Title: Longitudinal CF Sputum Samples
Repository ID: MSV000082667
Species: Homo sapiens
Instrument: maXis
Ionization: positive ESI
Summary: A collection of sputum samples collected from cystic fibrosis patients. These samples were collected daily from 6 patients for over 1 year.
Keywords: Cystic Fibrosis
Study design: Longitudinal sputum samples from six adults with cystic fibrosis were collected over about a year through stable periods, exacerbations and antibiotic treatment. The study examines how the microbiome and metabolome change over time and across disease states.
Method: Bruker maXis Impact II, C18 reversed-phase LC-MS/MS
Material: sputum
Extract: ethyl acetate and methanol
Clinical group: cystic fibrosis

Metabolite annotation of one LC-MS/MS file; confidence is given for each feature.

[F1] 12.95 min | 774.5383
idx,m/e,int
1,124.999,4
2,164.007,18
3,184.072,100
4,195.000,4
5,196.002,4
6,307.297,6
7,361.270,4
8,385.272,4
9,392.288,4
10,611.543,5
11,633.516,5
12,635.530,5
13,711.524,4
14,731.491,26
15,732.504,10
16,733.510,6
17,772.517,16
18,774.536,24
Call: Best ion formula, uncertain: C45H77NO7P+. Confidence 0.74.
Assigned peaks: 774.536 C45H77NO7P+ precursor; 733.510 C43H74O7P+ (loss of C2H3N); 611.543 C41H71O3+ (loss of C4H6NO4P); 392.288 C20H43NO4P+; 361.270 C23H37O3+; 307.297 C21H39O+

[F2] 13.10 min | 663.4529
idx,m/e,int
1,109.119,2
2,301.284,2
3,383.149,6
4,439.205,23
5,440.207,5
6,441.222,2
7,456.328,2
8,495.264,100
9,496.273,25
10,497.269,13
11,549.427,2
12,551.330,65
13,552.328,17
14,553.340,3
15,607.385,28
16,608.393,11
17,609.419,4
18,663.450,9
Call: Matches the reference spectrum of Tris(2,4-di-tert-butylphenyl)phosphate. Formula C42H63O4P, ion [M+H]+, structure CC(C)(C)c1ccc(OP(=O)(Oc2ccc(C(C)(C)C)cc2C(C)(C)C)Oc2ccc(C(C)(C)C)cc2C(C)(C)C)c(C(C)(C)C)c1. Stereochemistry is not determined.
Assigned peaks: 663.450 C42H64O4P+ precursor; 553.340 C34H50O4P+ (loss of C8H14); 551.330 C34H48O4P+ (loss of C8H16); 495.264 C30H40O4P+ (loss of C12H24); 439.205 C26H32O4P+

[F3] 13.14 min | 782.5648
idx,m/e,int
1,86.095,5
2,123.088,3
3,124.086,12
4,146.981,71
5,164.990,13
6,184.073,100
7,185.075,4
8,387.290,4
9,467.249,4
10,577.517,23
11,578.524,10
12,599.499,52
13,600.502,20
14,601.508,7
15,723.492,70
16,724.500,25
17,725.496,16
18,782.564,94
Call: C42H82NO8P, [M+Na]+: PC 34:1 or an isomer (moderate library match).
Assigned peaks: 782.564 C42H82NNaO8P+ precursor; 723.492 C39H73NaO8P+ (loss of C3H9N); 146.981 C2H5NaO4P+; 86.095 C5H12N+

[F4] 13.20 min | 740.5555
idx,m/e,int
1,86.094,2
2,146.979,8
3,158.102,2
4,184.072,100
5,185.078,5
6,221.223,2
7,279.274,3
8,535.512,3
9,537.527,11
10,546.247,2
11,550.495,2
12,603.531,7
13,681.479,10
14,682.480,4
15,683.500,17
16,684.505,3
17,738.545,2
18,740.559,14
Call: The ion is C40H80NNaO7P+. Confidence 0.93.
Assigned peaks: 740.559 C40H80NNaO7P+ precursor; 683.500 C37H73NaO7P+ (loss of C3H7N); 681.479 C37H71NaO7P+ (loss of C3H9N)
